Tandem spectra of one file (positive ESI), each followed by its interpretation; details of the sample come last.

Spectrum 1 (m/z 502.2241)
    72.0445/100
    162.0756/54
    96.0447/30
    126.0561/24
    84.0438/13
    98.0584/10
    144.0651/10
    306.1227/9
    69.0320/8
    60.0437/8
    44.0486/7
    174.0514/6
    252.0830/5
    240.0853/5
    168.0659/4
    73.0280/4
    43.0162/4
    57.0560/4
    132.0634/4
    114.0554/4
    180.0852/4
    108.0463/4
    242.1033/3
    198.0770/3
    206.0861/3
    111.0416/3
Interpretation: Likely formula C18H35N3O13 ([M+H]+, ion C18H36N3O13+). Class: Organooxygen compounds. Eluted at 1.0 min.
Possible structures for C18H35N3O13 [M+H]+ (probability): Glucosaminide, NC1C(OC2C(CO)OC(OC3C(CO)OC(O)C(N)C3O)C(N)C2O)OC(CO)C(O)C1O: 0.11 | Chitintriose, NC(C=O)C(O)C(OC1OC(CO)C(OC2OC(CO)C(O)C(O)C2N)C(O)C1N)C(O)CO: 0.07 | other: 0.82

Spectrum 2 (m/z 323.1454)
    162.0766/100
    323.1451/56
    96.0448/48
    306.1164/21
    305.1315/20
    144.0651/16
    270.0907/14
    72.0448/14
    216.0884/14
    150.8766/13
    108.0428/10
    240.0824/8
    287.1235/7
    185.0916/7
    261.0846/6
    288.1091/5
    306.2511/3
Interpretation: The ion is C12H23N2O8+. Eluted at 1.0 min.

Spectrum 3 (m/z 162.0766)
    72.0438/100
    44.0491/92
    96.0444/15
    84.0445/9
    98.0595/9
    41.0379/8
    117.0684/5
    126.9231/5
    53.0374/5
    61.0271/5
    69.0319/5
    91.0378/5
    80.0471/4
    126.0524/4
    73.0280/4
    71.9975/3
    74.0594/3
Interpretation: The ion is C6H12NO4+. May be an in-source fragment. Possibly an in-source product of scan 1. Eluted at 1.0 min.

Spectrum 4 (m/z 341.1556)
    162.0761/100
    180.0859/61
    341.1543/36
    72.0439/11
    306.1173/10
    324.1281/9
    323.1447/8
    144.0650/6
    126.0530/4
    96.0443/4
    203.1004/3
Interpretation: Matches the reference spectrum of Glycan Chitobiose. Formula C12H24N2O9, ion [M+H]+, structure NC1C(OC2C(CO)OC(O)C(N)C2O)OC(CO)C(O)C1O. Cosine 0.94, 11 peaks. Eluted at 1.0 min.

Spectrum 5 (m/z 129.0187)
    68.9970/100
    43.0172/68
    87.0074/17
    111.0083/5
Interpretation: The ion is C5H5O4+. Eluted at 1.3 min.
Possible structures for C5H4O4 [M+H]+ (probability): 4,5-dihydroxypyran-2-one, O=c1cc(O)c(O)co1: 0.17 | O=c1cc(O)oc(O)c1 (in silico): 0.16 | 2-methylidene-1,3-dioxane-4,6-dione, C=C1OC(=O)CC(=O)O1: 0.04 | other: 0.63

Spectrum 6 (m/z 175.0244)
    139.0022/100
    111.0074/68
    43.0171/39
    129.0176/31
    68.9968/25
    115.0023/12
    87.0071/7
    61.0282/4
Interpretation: Likely formula C6H6O6 ([M+H]+, ion C6H7O6+). Eluted at 1.3 min.

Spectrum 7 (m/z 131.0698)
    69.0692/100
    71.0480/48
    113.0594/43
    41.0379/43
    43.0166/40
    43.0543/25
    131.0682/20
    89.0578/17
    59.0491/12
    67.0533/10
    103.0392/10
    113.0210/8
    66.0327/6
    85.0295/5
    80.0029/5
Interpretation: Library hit: Mevalolactone; C6H10O3; [M+H]+; CC1(O)CCOC(=O)C1. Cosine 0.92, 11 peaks. Eluted at 1.6 min.

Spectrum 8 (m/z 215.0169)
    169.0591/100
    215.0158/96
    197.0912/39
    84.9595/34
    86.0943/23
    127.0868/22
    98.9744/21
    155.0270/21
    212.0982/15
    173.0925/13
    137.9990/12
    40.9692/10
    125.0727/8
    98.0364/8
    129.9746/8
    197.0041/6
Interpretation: Unassigned. Eluted at 1.6 min.

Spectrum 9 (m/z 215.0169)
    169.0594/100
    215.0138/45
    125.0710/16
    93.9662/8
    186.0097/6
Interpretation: Unassigned. Eluted at 1.7 min.

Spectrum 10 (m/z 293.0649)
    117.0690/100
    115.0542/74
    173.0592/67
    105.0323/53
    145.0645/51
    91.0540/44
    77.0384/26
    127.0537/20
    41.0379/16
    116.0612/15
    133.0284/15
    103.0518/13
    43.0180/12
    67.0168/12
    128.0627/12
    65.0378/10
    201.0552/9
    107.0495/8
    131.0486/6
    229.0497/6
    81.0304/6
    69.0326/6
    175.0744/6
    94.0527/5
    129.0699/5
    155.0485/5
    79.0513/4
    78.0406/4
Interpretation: Likely formula C14H12O7 ([M+H]+, ion C14H13O7+). Eluted at 2.1 min.

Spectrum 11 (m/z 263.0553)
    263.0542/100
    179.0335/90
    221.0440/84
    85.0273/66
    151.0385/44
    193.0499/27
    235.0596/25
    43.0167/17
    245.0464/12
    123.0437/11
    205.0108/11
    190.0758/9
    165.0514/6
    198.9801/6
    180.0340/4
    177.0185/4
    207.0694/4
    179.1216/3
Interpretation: Likely formula C13H10O6 ([M+H]+, ion C13H11O6+). Eluted at 2.6 min.
Possible structures for C13H10O6 [M+H]+ (probability): CC1=CC(=O)C(=Cc2c(O)cc(C)oc2=O)C(=O)O1: 0.34 | Erubescenschromone A, CC1=CC(=O)C2(COc3cc(O)c(O)cc3C2=O)O1: 0.06 | other: 0.60

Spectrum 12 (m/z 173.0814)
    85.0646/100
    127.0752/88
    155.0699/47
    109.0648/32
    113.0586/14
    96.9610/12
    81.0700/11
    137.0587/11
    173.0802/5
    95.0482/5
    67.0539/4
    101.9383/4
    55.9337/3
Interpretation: Likely formula C8H12O4 ([M+H]+, ion C8H13O4+). Eluted at 2.8 min.

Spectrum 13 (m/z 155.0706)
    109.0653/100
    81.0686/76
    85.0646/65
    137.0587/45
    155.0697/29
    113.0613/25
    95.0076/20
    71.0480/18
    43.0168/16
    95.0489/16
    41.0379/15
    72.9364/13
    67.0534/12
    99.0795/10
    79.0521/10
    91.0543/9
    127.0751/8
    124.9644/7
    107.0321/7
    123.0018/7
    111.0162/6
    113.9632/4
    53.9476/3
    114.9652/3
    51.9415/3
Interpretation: The ion is C8H11O3+. May be an in-source fragment of scan 12. Eluted at 2.8 min.

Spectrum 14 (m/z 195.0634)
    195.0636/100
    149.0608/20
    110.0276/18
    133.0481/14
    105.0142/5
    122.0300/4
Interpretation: Unknown. Eluted at 2.9 min.

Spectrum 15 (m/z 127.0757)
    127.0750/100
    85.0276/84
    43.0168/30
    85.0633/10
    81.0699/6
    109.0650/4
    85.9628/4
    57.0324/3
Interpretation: Likely formula C7H10O2 ([M+H]+, ion C7H11O2+). Eluted at 3.2 min.
Possible structures for C7H10O2 [M+H]+ (probability): 4-hydroxyhepta-3,5-dien-2-one, CC=CC(O)=CC(C)=O: 0.15 | 2,6-dimethyl-2,3-dihydropyran-4-one, CC1=CC(=O)CC(C)O1: 0.10 | 1-cyclopropylbutane-1,3-dione, CC(=O)CC(=O)C1CC1: 0.05 | 2,5-dimethyl-2,3-dihydropyran-4-one, CC1=COC(C)CC1=O: 0.05 | other: 0.65

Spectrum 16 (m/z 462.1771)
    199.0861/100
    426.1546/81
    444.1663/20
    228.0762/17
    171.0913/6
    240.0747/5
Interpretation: Likely formula C24H23N5O5 ([M+H]+, ion C24H24N5O5+). Eluted at 4.2 min.
Possible structures for C24H23N5O5 [M+H]+ (probability): 3-hydroxyfumiquinazoline a, CC1NC2N(C1=O)c1ccccc1C2(O)CC1C(=O)NC(C)(O)c2nc3ccccc3c(=O)n21: 0.18 | other: 0.82

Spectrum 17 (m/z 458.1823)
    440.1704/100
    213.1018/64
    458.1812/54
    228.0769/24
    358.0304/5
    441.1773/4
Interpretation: The ion is C25H24N5O4+. Eluted at 4.7 min.

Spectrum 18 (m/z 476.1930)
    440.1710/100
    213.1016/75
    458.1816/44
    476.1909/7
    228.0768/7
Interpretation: Likely formula C25H25N5O5 ([M+H]+, ion C25H26N5O5+). Eluted at 4.7 min.
Possible structures for C25H25N5O5 [M+H]+ (probability): CC1(C)NC2N(C1=O)c1ccccc1C2(O)CC1C(=O)NC(C)(O)c2nc3ccccc3c(=O)n21 (in silico): 0.19 | other: 0.81

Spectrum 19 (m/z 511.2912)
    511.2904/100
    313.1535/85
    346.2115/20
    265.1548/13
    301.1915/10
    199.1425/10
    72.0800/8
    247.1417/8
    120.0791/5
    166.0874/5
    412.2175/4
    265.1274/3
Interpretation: Likely formula C28H38N4O5 ([M+H]+, ion C28H39N4O5+). Eluted at 5.2 min.
Possible structures for C28H38N4O5 [M+H]+ (probability): CC(C)C(N)C(=O)NC(C(=O)NC(Cc1ccccc1)C(=O)NC(Cc1ccccc1)C(=O)O)C(C)C (in silico): 0.20 | Bilaid A, CC(C)C(NC(=O)C(N)Cc1ccccc1)C(=O)NC(C(=O)NC(Cc1ccccc1)C(=O)O)C(C)C: 0.03 | other: 0.77

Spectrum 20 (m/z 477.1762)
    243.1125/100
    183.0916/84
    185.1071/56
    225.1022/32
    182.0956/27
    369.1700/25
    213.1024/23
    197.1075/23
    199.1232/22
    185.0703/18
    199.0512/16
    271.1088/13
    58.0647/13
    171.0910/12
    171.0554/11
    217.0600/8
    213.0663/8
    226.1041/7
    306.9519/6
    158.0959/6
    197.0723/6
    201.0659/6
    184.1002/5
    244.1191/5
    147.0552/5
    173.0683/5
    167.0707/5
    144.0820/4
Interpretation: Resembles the [M+H]+ spectrum of Tryptoquivaline Q (CC1(C)NC2N(C1=O)c1ccccc1C2(O)CC(C(=O)O)n1cnc2ccccc2c1=O, m/z 435.1663); the precursor differs by +C2H2O. So [M+H]+ of C25H24N4O6. The link is tentative. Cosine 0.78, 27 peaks. Eluted at 5.3 min.

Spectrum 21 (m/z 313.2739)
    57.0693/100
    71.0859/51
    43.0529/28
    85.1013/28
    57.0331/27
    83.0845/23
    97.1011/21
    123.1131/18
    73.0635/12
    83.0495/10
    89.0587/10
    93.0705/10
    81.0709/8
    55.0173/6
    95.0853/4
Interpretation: The ion is C19H37O3+. Eluted at 8.8 min.

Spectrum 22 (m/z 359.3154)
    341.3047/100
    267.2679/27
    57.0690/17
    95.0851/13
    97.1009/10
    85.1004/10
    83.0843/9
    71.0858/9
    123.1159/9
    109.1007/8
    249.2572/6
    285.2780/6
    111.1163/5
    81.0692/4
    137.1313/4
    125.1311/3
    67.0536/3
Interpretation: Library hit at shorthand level: MG 18:0 | C21H42O4 | [M+H]+. Eluted at 9.3 min.

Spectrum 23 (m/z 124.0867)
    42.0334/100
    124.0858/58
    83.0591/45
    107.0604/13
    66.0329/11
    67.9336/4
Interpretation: The ion is C6H10N3+. Eluted at 13.5 min.

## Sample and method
Organism: Penicillium atrosanguineum
Instrument: 6545 Q-TOF LC/MS
Preparation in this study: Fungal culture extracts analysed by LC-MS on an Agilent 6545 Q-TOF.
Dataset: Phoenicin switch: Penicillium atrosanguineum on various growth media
Keywords: Penicillium, atrosanguineum, carbon-sources
